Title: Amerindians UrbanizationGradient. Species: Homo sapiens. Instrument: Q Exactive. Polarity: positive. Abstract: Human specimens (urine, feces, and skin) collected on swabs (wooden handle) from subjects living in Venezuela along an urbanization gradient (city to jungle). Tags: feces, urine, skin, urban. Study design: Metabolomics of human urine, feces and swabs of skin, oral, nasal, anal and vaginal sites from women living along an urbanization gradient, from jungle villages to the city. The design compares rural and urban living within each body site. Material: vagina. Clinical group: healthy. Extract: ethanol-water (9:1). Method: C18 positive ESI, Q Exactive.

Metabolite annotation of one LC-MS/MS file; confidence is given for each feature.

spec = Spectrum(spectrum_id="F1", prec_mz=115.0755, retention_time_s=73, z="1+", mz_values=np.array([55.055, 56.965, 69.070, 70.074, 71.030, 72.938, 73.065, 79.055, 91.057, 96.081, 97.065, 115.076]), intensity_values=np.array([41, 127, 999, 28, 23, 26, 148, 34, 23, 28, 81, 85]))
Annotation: Ion C6H11O2+, likely [M+H]+ of C6H10O2; structure open. Class: Lactones.
Peak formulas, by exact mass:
- 55.055 C4H7+ loss of C2H4O2
- 69.070 C5H9+ loss of CH2O2
- 73.065 C4H9O+ loss of C2H2O
- 97.065 C6H9O+ loss of H2O
- 115.076 precursor
Possible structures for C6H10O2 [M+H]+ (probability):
- Caprolactone, O=C1CCCCCO1: 0.26
- 5-Hexanolide, CC1CCCC(=O)O1: 0.05
- Gamma-Caprolactone, CCC1CCC(=O)O1: 0.04
- something else: 0.65

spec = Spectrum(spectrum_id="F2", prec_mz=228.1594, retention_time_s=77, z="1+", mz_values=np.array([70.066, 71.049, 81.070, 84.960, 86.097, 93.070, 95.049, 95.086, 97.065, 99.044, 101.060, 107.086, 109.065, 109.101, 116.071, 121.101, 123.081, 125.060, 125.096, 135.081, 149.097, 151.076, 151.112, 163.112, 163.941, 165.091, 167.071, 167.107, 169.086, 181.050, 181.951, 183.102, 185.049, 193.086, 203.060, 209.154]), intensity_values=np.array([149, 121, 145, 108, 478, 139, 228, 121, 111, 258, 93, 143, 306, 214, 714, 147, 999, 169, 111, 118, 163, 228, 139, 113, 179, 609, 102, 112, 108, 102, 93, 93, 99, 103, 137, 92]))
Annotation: Ion formula C12H22NO3+; adduct and structure open.
Peak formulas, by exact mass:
- 71.049 C4H7O+
- 81.070 C6H9+
- 93.070 C7H9+
- 95.049 C6H7O+
- 95.086 C7H11+
- 97.065 C6H9O+
- 99.044 C5H7O2+
- 101.060 C5H9O2+
- 107.086 C8H11+
- 109.065 C7H9O+
- 109.101 C8H13+
- 125.060 C7H9O2+
- 135.081 C9H11O+ loss of C3H11NO2
- 149.097 C10H13O+ loss of C2H9NO2
- 151.076 C9H11O2+ loss of C3H11NO
- 151.112 C10H15O+ loss of C2H7NO2
- 163.112 C11H15O+ loss of CH7NO2
- 165.091 C10H13O2+ loss of C2H9NO
- 167.107 C10H15O2+ loss of C2H7NO
- 169.086 C9H13O3+ loss of C3H9N
- 183.102 C10H15O3+ loss of C2H7N

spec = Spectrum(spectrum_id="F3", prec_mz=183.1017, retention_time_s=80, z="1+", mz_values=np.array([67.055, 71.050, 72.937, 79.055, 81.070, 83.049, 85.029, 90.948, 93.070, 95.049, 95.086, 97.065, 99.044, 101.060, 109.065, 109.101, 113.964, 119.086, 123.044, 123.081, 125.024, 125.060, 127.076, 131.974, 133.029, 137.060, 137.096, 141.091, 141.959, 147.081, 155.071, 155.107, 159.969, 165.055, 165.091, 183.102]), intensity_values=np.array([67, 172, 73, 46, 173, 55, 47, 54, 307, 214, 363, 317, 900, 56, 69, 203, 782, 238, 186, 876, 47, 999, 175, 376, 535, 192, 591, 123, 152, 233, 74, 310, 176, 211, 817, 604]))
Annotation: Ion formula C10H15O3+; adduct and structure open.
Peak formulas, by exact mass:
- 67.055 C5H7+
- 71.050 C4H7O+
- 79.055 C6H7+
- 81.070 C6H9+
- 83.049 C5H7O+
- 85.029 C4H5O2+ loss of C6H10O
- 93.070 C7H9+ loss of C3H6O3
- 95.049 C6H7O+ loss of C4H8O2
- 95.086 C7H11+ loss of C3H4O3
- 97.065 C6H9O+ loss of C4H6O2
- 99.044 C5H7O2+ loss of C5H8O
- 101.060 C5H9O2+ loss of C5H6O
- 109.065 C7H9O+ loss of C3H6O2
- 109.101 C8H13+ loss of C2H2O3
- 119.086 C9H11+ loss of CH2O2 + H2O
- 123.044 C7H7O2+ loss of C3H8O
- 125.024 C6H5O3+ loss of C4H10
- 125.060 C7H9O2+ loss of C3H6O
- 127.076 C7H11O2+ loss of C3H4O
- 137.060 C8H9O2+ loss of C2H6O
- 137.096 C9H13O+ loss of CH2O2
- 141.091 C8H13O2+ loss of C2H2O
- 147.081 C10H11O+ loss of 2 H2O
- 155.071 C8H11O3+ loss of C2H4
- 155.107 C9H15O2+ loss of CO
- 165.091 C10H13O2+ loss of H2O
- 183.102 precursor

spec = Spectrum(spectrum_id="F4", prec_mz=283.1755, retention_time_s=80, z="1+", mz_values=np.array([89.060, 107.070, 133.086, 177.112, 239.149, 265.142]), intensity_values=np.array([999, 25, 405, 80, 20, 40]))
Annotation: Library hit: Hexaethylene glycol; C12H26O7; [M+H]+; OCCOCCOCCOCCOCCOCCO. Belongs to Organooxygen compounds.
Peak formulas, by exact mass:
- 89.060 C4H9O2+ (piece *CCOCCO)
- 133.086 C6H13O3+ (piece *CCOCCOCCO)
- 177.112 C8H17O4+ (piece *CCOCCOCCOCCO)
- 239.149 C10H23O6+ loss of C2H4O

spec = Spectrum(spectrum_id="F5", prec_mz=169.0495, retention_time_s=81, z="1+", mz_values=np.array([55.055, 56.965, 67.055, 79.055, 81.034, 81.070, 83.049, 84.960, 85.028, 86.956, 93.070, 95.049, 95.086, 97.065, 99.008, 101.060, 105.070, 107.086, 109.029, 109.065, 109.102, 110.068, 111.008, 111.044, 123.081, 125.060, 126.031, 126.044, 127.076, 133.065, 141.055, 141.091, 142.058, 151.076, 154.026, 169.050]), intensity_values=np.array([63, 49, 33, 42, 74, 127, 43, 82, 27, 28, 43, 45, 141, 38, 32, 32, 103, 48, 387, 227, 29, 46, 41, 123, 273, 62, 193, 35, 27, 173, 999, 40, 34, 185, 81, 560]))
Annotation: Ion C8H9O4+, likely [M+H]+ of C8H8O4; structure open.
Peak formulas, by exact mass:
- 55.055 C4H7+
- 79.055 C6H7+ loss of C2H2O4
- 81.034 C5H5O+ loss of C3H4O3
- 81.070 C6H9+ loss of C2O4
- 83.049 C5H7O+ loss of C3H2O3
- 95.049 C6H7O+ loss of C2H2O3
- 109.029 C6H5O2+ loss of C2H4O2
- 111.008 C5H3O3+ loss of C3H6O
- 111.044 C6H7O2+ loss of C2H2O2
- 125.060 C7H9O2+ loss of CO2
- 126.031 C6H6O3+•
- 141.055 C7H9O3+ loss of CO
- 169.050 precursor
Possible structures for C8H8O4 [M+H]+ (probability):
- 2,6-Dimethoxyquinone, COC1=CC(=O)C=C(OC)C1=O: 0.18
- 2,5-Dimethoxy-1,4-benzoquinone, COC1=CC(=O)C(OC)=CC1=O: 0.14
- 4,5-dimethoxycyclohexa-3,5-diene-1,2-dione, COC1=CC(=O)C(=O)C=C1OC: 0.05
- 3,5-dimethoxycyclohexa-3,5-diene-1,2-dione, COC1=CC(=O)C(=O)C(OC)=C1: 0.04
- something else: 0.59

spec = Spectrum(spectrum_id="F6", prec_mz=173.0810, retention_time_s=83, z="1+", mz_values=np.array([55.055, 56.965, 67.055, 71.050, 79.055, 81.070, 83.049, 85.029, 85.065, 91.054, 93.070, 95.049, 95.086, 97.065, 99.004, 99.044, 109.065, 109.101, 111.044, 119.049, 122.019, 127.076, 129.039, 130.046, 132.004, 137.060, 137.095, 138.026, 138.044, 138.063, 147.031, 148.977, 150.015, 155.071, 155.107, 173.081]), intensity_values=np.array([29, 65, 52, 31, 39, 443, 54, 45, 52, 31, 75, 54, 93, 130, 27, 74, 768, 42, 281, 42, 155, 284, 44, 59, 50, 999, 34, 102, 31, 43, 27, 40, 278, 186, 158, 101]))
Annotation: Ion formula C8H13O4+; adduct and structure open.
Peak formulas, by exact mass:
- 67.055 C5H7+
- 81.070 C6H9+ loss of C2H4O4
- 83.049 C5H7O+ loss of C3H6O3
- 85.029 C4H5O2+ loss of C4H8O2
- 85.065 C5H9O+ loss of C3H4O3
- 93.070 C7H9+ loss of CH4O4
- 95.049 C6H7O+ loss of C2H6O3
- 95.086 C7H11+ loss of CH2O4
- 97.065 C6H9O+ loss of C2H4O3
- 99.044 C5H7O2+ loss of C3H6O2
- 109.065 C7H9O+ loss of CH2O2 + H2O
- 111.044 C6H7O2+ loss of C2H6O2
- 119.049 C8H7O+ loss of 3 H2O
- 127.076 C7H11O2+ loss of CH2O2
- 137.060 C8H9O2+ loss of 2 H2O
- 155.071 C8H11O3+ loss of H2O
- 173.081 precursor

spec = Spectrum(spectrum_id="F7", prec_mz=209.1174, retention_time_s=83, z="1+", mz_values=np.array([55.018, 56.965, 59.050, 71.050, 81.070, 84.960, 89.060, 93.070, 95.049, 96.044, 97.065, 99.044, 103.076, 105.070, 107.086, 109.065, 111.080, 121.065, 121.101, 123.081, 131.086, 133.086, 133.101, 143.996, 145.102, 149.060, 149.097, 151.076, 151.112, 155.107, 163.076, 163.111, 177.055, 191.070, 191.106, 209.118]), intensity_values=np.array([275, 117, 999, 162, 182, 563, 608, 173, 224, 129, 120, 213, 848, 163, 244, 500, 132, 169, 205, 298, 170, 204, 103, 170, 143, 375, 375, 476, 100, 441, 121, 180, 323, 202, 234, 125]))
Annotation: Ion formula C12H17O3+; adduct and structure open.
Peak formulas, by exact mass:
- 55.018 C3H3O+
- 59.050 C3H7O+
- 71.050 C4H7O+
- 81.070 C6H9+
- 93.070 C7H9+
- 95.049 C6H7O+
- 97.065 C6H9O+
- 99.044 C5H7O2+
- 103.076 C5H11O2+
- 105.070 C8H9+
- 107.086 C8H11+
- 109.065 C7H9O+
- 111.080 C7H11O+ loss of C5H6O2
- 121.065 C8H9O+ loss of C4H8O2
- 131.086 C10H11+ loss of C2H6O3
- 133.101 C10H13+ loss of C2H4O3
- 145.102 C11H13+ loss of CH2O2 + H2O
- 149.060 C9H9O2+ loss of C3H8O
- 149.097 C10H13O+ loss of C2H4O2
- 151.076 C9H11O2+ loss of C3H6O
- 151.112 C10H15O+ loss of C2H2O2
- 155.107 C9H15O2+ loss of C3H2O
- 163.076 C10H11O2+ loss of C2H6O
- 163.111 C11H15O+ loss of CH2O2
- 191.106 C12H15O2+ loss of H2O
- 209.118 precursor

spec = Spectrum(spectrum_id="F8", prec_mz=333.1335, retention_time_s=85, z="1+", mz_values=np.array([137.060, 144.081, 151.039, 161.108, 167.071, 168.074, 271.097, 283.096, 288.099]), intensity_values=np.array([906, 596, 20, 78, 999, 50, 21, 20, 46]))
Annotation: Ion formula C18H21O6+; adduct and structure open.
Peak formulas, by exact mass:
- 137.060 C8H9O2+
- 167.071 C9H11O3+

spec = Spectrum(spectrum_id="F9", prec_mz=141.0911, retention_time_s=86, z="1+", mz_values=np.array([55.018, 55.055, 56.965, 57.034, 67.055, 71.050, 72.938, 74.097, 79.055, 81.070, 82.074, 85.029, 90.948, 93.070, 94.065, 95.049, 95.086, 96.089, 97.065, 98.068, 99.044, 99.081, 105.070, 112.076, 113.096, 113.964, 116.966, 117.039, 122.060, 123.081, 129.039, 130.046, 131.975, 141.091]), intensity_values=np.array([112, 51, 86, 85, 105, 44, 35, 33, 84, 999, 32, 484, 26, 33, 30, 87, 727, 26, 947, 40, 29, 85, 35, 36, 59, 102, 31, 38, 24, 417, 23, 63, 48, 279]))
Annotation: Ion formula C8H13O2+; adduct and structure open.
Peak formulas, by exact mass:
- 55.018 C3H3O+ loss of C5H10O
- 55.055 C4H7+ loss of C4H6O2
- 57.034 C3H5O+ loss of C5H8O
- 67.055 C5H7+ loss of C3H6O2
- 71.050 C4H7O+ loss of C4H6O
- 79.055 C6H7+ loss of C2H6O2
- 81.070 C6H9+ loss of C2H4O2
- 85.029 C4H5O2+ loss of C4H8
- 95.049 C6H7O+ loss of C2H6O
- 95.086 C7H11+ loss of CH2O2
- 97.065 C6H9O+ loss of C2H4O
- 99.081 C6H11O+ loss of C2H2O
- 113.096 C7H13O+ loss of CO
- 141.091 precursor

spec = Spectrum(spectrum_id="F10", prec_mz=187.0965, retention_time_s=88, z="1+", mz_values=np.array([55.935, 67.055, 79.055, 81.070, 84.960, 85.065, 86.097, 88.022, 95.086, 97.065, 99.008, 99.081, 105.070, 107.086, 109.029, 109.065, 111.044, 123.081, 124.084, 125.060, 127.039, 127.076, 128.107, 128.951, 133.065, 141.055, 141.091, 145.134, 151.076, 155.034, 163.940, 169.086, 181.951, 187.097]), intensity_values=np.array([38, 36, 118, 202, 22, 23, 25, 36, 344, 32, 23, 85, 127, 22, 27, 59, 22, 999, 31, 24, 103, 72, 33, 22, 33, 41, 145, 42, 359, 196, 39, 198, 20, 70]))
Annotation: Ion formula C9H15O4+; adduct and structure open.
Peak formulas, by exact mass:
- 79.055 C6H7+
- 81.070 C6H9+
- 95.086 C7H11+ loss of C2H4O4
- 99.081 C6H11O+ loss of C3H4O3
- 105.070 C8H9+ loss of CH6O4
- 109.065 C7H9O+ loss of C2H6O3
- 127.039 C6H7O3+ loss of C3H8O
- 127.076 C7H11O2+ loss of C2H4O2
- 141.055 C7H9O3+ loss of C2H6O
- 141.091 C8H13O2+ loss of CH2O2
- 151.076 C9H11O2+ loss of 2 H2O
- 169.086 C9H13O3+ loss of H2O
- 187.097 precursor

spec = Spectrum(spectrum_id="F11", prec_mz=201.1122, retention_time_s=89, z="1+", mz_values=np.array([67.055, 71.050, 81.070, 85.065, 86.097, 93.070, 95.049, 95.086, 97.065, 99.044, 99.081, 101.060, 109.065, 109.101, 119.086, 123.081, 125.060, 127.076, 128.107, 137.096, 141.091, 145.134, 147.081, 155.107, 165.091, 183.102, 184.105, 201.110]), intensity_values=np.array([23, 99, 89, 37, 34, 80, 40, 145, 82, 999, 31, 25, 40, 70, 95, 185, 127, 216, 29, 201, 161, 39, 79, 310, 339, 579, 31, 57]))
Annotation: Ion C10H17O4+, likely [M+H]+ of C10H16O4; structure open.
Peak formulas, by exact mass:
- 71.050 C4H7O+
- 81.070 C6H9+
- 93.070 C7H9+
- 95.086 C7H11+
- 97.065 C6H9O+
- 99.044 C5H7O2+
- 109.065 C7H9O+ loss of C3H8O3
- 109.101 C8H13+ loss of C2H4O4
- 119.086 C9H11+ loss of CH6O4
- 125.060 C7H9O2+ loss of C3H8O2
- 127.076 C7H11O2+ loss of C3H6O2
- 137.096 C9H13O+ loss of CH2O2 + H2O
- 141.091 C8H13O2+ loss of C2H4O2
- 147.081 C10H11O+ loss of 3 H2O
- 155.107 C9H15O2+ loss of CH2O2
- 165.091 C10H13O2+ loss of 2 H2O
- 183.102 C10H15O3+ loss of H2O
Possible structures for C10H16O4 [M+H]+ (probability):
- 6,9-dioxo-decanoic acid, CC(=O)CCC(=O)CCCCC(=O)O: 0.31
- something else: 0.69

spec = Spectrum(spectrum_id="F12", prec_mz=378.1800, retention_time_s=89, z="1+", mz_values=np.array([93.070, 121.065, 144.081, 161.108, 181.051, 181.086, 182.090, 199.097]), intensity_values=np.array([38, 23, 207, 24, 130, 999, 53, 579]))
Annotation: Unassigned.

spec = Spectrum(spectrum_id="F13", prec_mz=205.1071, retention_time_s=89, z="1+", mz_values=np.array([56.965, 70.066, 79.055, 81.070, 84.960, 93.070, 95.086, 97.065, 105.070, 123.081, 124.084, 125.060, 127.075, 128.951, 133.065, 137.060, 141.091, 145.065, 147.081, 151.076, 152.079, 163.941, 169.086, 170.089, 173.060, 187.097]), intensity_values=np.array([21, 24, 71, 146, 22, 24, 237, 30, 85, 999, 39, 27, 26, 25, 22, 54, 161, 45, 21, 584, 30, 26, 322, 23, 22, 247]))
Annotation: Level 3: related to the [M+H]+ ion of Hydroxysebacic acid, O=C(O)CCCCCCC(O)CC(=O)O, with -CH2 (-14.0157 Da). (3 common, 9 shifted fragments) Likely C9H16O5, observed as [M+H]+. The scaffold is a hypothesis.
Peak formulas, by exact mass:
- 79.055 C6H7+
- 81.070 C6H9+
- 93.070 C7H9+
- 95.086 C7H11+
- 105.070 C8H9+
- 133.065 C9H9O+ loss of H8O4
- 141.091 C8H13O2+ loss of CH2O2 + H2O
- 151.076 C9H11O2+ loss of 3 H2O
- 169.086 C9H13O3+ loss of 2 H2O
- 187.097 C9H15O4+ loss of H2O

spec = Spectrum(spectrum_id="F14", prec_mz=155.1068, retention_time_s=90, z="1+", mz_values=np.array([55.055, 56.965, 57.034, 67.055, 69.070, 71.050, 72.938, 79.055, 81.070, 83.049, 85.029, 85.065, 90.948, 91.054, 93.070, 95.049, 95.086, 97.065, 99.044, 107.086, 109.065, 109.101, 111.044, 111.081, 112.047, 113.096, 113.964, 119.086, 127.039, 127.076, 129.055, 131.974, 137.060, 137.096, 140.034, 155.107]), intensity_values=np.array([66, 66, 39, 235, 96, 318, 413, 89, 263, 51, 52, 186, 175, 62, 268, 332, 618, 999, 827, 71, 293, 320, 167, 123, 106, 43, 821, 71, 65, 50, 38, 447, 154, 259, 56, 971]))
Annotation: Ion formula C9H15O2+; adduct and structure open. Possibly formed in the source.
Peak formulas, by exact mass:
- 55.055 C4H7+
- 67.055 C5H7+ loss of C4H8O2
- 69.070 C5H9+ loss of C4H6O2
- 71.050 C4H7O+ loss of C5H8O
- 79.055 C6H7+ loss of C3H8O2
- 81.070 C6H9+ loss of C3H6O2
- 83.049 C5H7O+ loss of C4H8O
- 85.029 C4H5O2+ loss of C5H10
- 85.065 C5H9O+ loss of C4H6O
- 91.054 C7H7+ loss of C2H8O2
- 93.070 C7H9+ loss of C2H6O2
- 95.049 C6H7O+ loss of C3H8O
- 95.086 C7H11+ loss of C2H4O2
- 97.065 C6H9O+ loss of C3H6O
- 99.044 C5H7O2+ loss of C4H8
- 107.086 C8H11+ loss of CH4O2
- 109.065 C7H9O+ loss of C2H6O
- 109.101 C8H13+ loss of CH2O2
- 111.044 C6H7O2+ loss of C3H8
- 111.081 C7H11O+ loss of C2H4O
- 113.096 C7H13O+ loss of C2H2O
- 119.086 C9H11+ loss of 2 H2O
- 127.076 C7H11O2+ loss of C2H4
- 137.096 C9H13O+ loss of H2O
- 155.107 precursor

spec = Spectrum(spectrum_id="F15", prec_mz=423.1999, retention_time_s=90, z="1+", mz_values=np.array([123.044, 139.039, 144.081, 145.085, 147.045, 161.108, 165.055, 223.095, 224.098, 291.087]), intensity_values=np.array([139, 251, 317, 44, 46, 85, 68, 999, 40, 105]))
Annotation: Ion formula C20H32NaO8+; adduct and structure open.
Peak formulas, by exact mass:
- 123.044 C7H7O2+
- 139.039 C7H7O3+
- 147.045 C9H7O2+
- 165.055 C9H9O3+
- 223.095 C10H16NaO4+

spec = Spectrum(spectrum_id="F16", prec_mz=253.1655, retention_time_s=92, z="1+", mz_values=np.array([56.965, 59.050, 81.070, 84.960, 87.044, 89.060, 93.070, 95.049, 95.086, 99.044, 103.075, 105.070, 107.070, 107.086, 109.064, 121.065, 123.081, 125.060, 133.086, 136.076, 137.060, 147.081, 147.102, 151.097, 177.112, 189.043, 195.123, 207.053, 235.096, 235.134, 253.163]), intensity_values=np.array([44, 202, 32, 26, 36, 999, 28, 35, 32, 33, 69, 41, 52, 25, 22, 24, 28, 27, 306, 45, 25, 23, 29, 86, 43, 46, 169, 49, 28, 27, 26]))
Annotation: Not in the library, but it fragments like Tetraethyleneglycol monobutyl ether (CCCCOCCOCCOCCOCCO) offset by +1.9793 = +O -CH2. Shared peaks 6, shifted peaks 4. That gives C11H24O6 ([M+H]+). The formula is firmer than the structure.
Peak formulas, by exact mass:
- 59.050 C3H7O+
- 87.044 C4H7O2+
- 89.060 C4H9O2+
- 103.075 C5H11O2+
- 107.070 C4H11O3+
- 133.086 C6H13O3+
- 147.102 C7H15O3+
- 151.097 C6H15O4+
- 177.112 C8H17O4+ loss of C3H8O2
- 195.123 C8H19O5+ loss of C3H6O
- 253.163 precursor

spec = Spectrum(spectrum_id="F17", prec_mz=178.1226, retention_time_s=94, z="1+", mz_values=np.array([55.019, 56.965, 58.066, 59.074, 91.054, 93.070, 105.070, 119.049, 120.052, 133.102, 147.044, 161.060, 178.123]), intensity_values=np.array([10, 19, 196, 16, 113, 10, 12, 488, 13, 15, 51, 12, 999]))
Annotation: Ion formula C11H16NO+; adduct and structure open.
Peak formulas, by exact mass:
- 58.066 C3H8N+
- 91.054 C7H7+ loss of C4H9NO
- 119.049 C8H7O+ loss of C3H9N
- 178.123 precursor
Possible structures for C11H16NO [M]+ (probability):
- (2-formylphenyl)methyl-trimethylazanium, C[N+](C)(C)Cc1ccccc1C=O: 0.16
- trimethyl(phenacyl)azanium, C[N+](C)(C)CC(=O)c1ccccc1: 0.09
- (3-formylphenyl)methyl-trimethylazanium, C[N+](C)(C)Cc1cccc(C=O)c1: 0.06
- something else: 0.69

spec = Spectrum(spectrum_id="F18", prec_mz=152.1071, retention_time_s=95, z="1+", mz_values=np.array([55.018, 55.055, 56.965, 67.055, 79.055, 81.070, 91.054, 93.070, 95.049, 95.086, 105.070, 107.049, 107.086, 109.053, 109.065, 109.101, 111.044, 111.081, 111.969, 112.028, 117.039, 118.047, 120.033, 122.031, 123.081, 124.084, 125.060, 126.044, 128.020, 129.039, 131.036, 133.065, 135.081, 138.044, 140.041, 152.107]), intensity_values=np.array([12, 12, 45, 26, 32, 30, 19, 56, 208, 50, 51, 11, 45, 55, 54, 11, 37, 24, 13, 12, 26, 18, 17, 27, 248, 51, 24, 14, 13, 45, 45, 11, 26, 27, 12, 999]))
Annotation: Ion C9H14NO+, likely [M+H]+ of C9H13NO; structure open.
Peak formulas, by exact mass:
- 55.018 C3H3O+ loss of C6H11N
- 55.055 C4H7+ loss of C5H7NO
- 67.055 C5H7+ loss of C4H7NO
- 79.055 C6H7+ loss of C3H7NO
- 81.070 C6H9+ loss of C3H5NO
- 91.054 C7H7+ loss of C2H7NO
- 93.070 C7H9+ loss of C2H5NO
- 95.049 C6H7O+ loss of C3H7N
- 95.086 C7H11+ loss of C2H3NO
- 105.070 C8H9+ loss of CH5NO
- 107.049 C7H7O+ loss of C2H7N
- 107.086 C8H11+ loss of CH3NO
- 109.053 C6H7NO+•
- 109.065 C7H9O+ loss of C2H5N
- 109.101 C8H13+ loss of HNCO
- 111.081 C7H11O+ loss of C2H3N
- 135.081 C9H11O+ loss of NH3
- 152.107 precursor
